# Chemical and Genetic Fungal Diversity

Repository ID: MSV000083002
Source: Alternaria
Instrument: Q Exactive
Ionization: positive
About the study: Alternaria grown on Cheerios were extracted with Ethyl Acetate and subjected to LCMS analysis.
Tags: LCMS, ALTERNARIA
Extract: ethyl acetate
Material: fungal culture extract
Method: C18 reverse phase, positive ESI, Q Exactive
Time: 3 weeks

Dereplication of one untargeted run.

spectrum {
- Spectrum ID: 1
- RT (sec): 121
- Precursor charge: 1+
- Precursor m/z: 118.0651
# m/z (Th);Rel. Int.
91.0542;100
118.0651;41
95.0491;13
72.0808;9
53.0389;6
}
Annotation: Composition C8H8N+; not identified further. (p = 1.00).
Annotated peaks: 53.0389 = C4H5+; 91.0542 = C7H7+; 118.0651 = C8H8N+ (precursor)

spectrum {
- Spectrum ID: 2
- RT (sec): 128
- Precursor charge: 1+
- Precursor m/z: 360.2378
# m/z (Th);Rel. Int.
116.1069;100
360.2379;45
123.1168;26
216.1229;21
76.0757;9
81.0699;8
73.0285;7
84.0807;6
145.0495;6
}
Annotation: C18H34NO6+; most likely C18H33NO6 as [M+H]+. No structure assigned. (p = 0.95).
Annotated peaks: 73.0285 = C3H5O2+; 76.0757 = C3H10NO+; 81.0699 = C6H9+; 84.0807 = C5H10N+; 116.1069 = C6H14NO+; 123.1168 = C9H15+; 145.0495 = C6H9O4+; 216.1229 = C10H18NO4+; 360.2379 = C18H34NO6+ (precursor)

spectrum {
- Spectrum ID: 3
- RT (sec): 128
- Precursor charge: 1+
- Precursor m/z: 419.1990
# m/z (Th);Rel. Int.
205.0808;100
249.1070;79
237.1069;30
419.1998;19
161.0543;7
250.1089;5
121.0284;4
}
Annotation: Unassigned.

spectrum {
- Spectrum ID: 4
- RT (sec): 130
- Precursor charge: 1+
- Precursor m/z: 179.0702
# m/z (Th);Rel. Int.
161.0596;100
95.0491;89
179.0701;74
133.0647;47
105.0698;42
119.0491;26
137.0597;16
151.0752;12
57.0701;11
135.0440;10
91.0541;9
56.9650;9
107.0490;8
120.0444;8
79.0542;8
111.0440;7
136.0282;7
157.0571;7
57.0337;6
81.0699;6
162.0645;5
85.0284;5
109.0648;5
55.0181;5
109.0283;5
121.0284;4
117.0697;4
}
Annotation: C10H11O3+; most likely C10H10O3 as [M+H]+. No structure assigned. (p = 0.86).
Annotated peaks: 55.0181 = C3H3O+; 57.0337 = C3H5O+; 79.0542 = C6H7+; 81.0699 = C6H9+; 85.0284 = C4H5O2+; 91.0541 = C7H7+; 95.0491 = C6H7O+; 105.0698 = C8H9+; 107.0490 = C7H7O+; 109.0283 = C6H5O2+; 109.0648 = C7H9O+; 111.0440 = C6H7O2+; 117.0697 = C9H9+; 119.0491 = C8H7O+; 121.0284 = C7H5O2+; 133.0647 = C9H9O+; 135.0440 = C8H7O2+; 137.0597 = C8H9O2+; 151.0752 = C9H11O2+; 161.0596 = C10H9O2+; 179.0701 = C10H11O3+ (precursor)

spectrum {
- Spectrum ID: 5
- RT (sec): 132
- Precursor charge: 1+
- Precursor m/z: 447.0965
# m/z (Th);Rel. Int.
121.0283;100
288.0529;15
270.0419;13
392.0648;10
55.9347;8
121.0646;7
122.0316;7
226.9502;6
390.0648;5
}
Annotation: No confident match or formula.

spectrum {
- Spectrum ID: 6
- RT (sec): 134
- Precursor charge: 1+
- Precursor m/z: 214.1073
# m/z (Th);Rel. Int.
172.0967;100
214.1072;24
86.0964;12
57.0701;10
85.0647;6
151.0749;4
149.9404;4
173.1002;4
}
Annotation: Composition C10H16NO4+; not identified further. (p = 1.00).
Annotated peaks: 57.0701 = C4H9+; 85.0647 = C5H9O+; 86.0964 = C5H12N+; 151.0749 = C9H11O2+; 172.0967 = C8H14NO3+; 214.1072 = C10H16NO4+ (precursor)

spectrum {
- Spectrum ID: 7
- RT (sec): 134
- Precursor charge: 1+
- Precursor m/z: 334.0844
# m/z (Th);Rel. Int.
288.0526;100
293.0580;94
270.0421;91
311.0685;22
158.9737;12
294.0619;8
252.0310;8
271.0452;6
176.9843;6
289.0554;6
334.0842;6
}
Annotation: Unassigned.

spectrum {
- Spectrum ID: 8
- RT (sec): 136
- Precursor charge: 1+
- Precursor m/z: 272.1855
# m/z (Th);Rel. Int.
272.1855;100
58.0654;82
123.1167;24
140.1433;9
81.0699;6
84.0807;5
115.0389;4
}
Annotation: C14H26NO4+; most likely C14H25NO4 as [M+H]+. No structure assigned. (p = 0.97).
Structure candidates for C14H25NO4 [M+H]+, most likely first: COC(=O)CCC(=O)OC1CC(C)(C)NC(C)(C)C1, p=25%; CC1(C)CC(OC(=O)CCCC(=O)O)CC(C)(C)N1, p=23%; CC(CC(=O)OC1CC(C)(C)NC(C)(C)C1)C(=O)O, p=4%; not listed, p=48%
Annotated peaks: 58.0654 = C3H8N+; 81.0699 = C6H9+; 84.0807 = C5H10N+; 115.0389 = C5H7O3+; 123.1167 = C9H15+; 140.1433 = C9H18N+; 272.1855 = C14H26NO4+ (precursor)

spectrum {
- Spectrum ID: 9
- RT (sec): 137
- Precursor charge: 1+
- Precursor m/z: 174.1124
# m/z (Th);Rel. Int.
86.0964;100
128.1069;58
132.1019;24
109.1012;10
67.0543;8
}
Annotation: C8H15NO3, [M+H]+: N-acetyl-l-leucine or an isomer (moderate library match). CC(=O)NC(CC(C)C)C(=O)O Could also be N-Acetyl-D-allo-isoleucine (CCC(C)C(NC(C)=O)C(=O)O).
Annotated peaks: 86.0964 = C5H12N+; 128.1069 = C7H14NO+; 132.1019 = C6H14NO2+

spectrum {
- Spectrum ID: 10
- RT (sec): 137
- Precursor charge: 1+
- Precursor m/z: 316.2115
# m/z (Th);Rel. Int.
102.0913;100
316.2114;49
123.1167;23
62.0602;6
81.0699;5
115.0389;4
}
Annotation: C16H30NO5+; most likely C16H29NO5 as [M+H]+. No structure assigned. Likely class: Fatty Acyls. (p = 0.91).
Structure candidates for C16H29NO5 [M+H]+, most likely first: COC(=O)CCC(=O)OCCN1C(C)(C)CC(O)CC1(C)C, p=11%; CC1(C)CC(OC(=O)CCCC(=O)O)CC(C)(C)N1CCO (in silico), p=3%; COC(=O)CCC(=O)OC1CC(C)(C)N(CCO)C(C)(C)C1 (in silico), p=3%; not listed, p=83%
Annotated peaks: 62.0602 = C2H8NO+; 81.0699 = C6H9+; 102.0913 = C5H12NO+; 115.0389 = C5H7O3+; 123.1167 = C9H15+; 316.2114 = C16H30NO5+ (precursor)

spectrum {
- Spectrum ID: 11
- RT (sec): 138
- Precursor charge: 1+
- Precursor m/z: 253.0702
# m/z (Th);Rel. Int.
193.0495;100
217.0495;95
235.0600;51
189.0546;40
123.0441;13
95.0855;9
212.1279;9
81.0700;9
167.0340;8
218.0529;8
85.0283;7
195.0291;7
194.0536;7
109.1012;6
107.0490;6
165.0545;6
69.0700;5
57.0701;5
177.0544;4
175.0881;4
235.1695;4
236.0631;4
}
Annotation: C12H13O6+; most likely C12H12O6 as [M+H]+. No structure assigned. (p = 0.98).
Structure candidates for C12H12O6 [M+H]+, most likely first: CC1(O)CC(=O)c2c(CC(=O)O)cc(O)cc2O1 (in silico), p=12%; not listed, p=88%
Annotated peaks: 57.0701 = C4H9+; 69.0700 = C5H9+; 81.0700 = C6H9+; 85.0283 = C4H5O2+; 107.0490 = C7H7O+; 123.0441 = C7H7O2+; 165.0545 = C9H9O3+; 167.0340 = C8H7O4+; 177.0544 = C10H9O3+; 189.0546 = C11H9O3+; 193.0495 = C10H9O4+; 195.0291 = C9H7O5+; 217.0495 = C12H9O4+; 235.0600 = C12H11O5+

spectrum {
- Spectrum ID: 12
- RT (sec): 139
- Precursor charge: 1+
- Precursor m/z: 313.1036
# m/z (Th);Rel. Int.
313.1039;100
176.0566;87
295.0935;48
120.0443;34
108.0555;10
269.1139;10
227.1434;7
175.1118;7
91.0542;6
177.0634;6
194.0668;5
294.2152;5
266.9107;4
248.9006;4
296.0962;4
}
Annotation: [M+H]+ of C14H12N6O3. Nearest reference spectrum Pteroic acid, Nc1nc(=O)c2nc(CNc3ccc(C(=O)O)cc3)cnc2[nH]1; the fit is partial, so an isomer is as likely.
Annotated peaks: 108.0555 = C5H6N3+; 120.0443 = C7H6NO+; 176.0566 = C7H6N5O+; 194.0668 = C7H8N5O2+; 269.1139 = C13H13N6O+; 295.0935 = C14H11N6O2+; 313.1039 = C14H13N6O3+ (precursor)

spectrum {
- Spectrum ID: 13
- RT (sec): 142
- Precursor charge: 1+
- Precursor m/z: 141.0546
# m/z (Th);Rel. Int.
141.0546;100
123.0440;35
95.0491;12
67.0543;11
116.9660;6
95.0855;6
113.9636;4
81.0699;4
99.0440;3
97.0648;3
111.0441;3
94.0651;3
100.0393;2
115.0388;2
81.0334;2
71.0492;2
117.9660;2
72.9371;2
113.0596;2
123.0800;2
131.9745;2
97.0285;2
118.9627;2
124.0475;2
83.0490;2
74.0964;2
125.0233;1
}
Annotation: C7H9O3+; most likely C7H8O3 as [M+H]+. No structure assigned. (p = 0.84).
Annotated peaks: 67.0543 = C5H7+; 71.0492 = C4H7O+; 81.0334 = C5H5O+; 83.0490 = C5H7O+; 95.0491 = C6H7O+; 97.0285 = C5H5O2+; 97.0648 = C6H9O+; 99.0440 = C5H7O2+; 111.0441 = C6H7O2+; 113.0596 = C6H9O2+; 115.0388 = C5H7O3+; 123.0440 = C7H7O2+; 125.0233 = C6H5O3+; 141.0546 = C7H9O3+ (precursor)

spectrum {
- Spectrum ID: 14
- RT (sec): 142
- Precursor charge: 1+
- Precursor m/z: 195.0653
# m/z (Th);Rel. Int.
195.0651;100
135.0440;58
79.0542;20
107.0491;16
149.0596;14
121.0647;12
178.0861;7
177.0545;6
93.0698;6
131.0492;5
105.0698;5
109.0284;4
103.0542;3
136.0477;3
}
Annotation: Composition C10H11O4+; not identified further. (p = 1.00).
Annotated peaks: 79.0542 = C6H7+; 93.0698 = C7H9+; 103.0542 = C8H7+; 105.0698 = C8H9+; 107.0491 = C7H7O+; 109.0284 = C6H5O2+; 121.0647 = C8H9O+; 131.0492 = C9H7O+; 135.0440 = C8H7O2+; 149.0596 = C9H9O2+; 177.0545 = C10H9O3+; 195.0651 = C10H11O4+ (precursor)

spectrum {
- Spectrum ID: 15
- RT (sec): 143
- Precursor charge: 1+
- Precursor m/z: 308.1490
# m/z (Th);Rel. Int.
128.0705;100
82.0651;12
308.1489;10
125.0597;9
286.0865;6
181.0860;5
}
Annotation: Composition C16H22NO5+; not identified further. (p = 0.99).
Annotated peaks: 82.0651 = C5H8N+; 125.0597 = C7H9O2+; 128.0705 = C6H10NO2+; 181.0860 = C10H13O3+; 308.1489 = C16H22NO5+ (precursor)

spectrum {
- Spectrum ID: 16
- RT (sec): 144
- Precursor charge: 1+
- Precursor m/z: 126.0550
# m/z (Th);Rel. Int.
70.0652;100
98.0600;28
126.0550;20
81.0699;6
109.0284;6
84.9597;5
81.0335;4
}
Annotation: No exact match. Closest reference: 4-Methylcatechol, Cc1ccc(O)c(O)c1 ([M+H]+ 125.0597), shifted by +0.9952 (+N -CH). That gives C6H7NO2 ([M+H]+). Treat the relationship as a lead only.
Annotated peaks: 70.0652 = C4H8N+; 98.0600 = C5H8NO+; 126.0550 = C6H8NO2+ (precursor)

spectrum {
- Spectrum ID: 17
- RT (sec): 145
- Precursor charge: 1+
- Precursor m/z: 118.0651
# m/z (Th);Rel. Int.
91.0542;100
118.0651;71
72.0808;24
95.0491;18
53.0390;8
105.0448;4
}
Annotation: Composition C8H8N+; not identified further. (p = 1.00).
Annotated peaks: 53.0390 = C4H5+; 91.0542 = C7H7+; 118.0651 = C8H8N+ (precursor)

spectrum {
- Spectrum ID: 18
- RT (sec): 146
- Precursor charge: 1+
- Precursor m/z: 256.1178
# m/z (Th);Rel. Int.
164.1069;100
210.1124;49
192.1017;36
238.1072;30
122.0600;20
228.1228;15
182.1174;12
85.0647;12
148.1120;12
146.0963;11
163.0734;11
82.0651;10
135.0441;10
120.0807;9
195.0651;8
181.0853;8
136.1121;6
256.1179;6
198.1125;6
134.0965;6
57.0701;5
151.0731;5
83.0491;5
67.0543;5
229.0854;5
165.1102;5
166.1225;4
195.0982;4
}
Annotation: C12H18NO5+; most likely C12H17NO5 as [M+H]+. No structure assigned. (p = 0.95).
Structure candidates for C12H17NO5 [M+H]+, most likely first: O=Cc1ccc(CO)n1CCCCC(O)C(=O)O (in silico), p=15%; not listed, p=85%
Annotated peaks: 57.0701 = C4H9+; 67.0543 = C5H7+; 82.0651 = C5H8N+; 83.0491 = C5H7O+; 85.0647 = C5H9O+; 120.0807 = C8H10N+; 122.0600 = C7H8NO+; 134.0965 = C9H12N+; 135.0441 = C8H7O2+; 136.1121 = C9H14N+; 146.0963 = C10H12N+; 148.1120 = C10H14N+; 164.1069 = C10H14NO+; 166.1225 = C10H16NO+; 181.0853 = C10H13O3+; 182.1174 = C10H16NO2+; 192.1017 = C11H14NO2+; 195.0651 = C10H11O4+; 198.1125 = C10H16NO3+; 210.1124 = C11H16NO3+; 228.1228 = C11H18NO4+; 238.1072 = C12H16NO4+; 256.1179 = C12H18NO5+ (precursor)
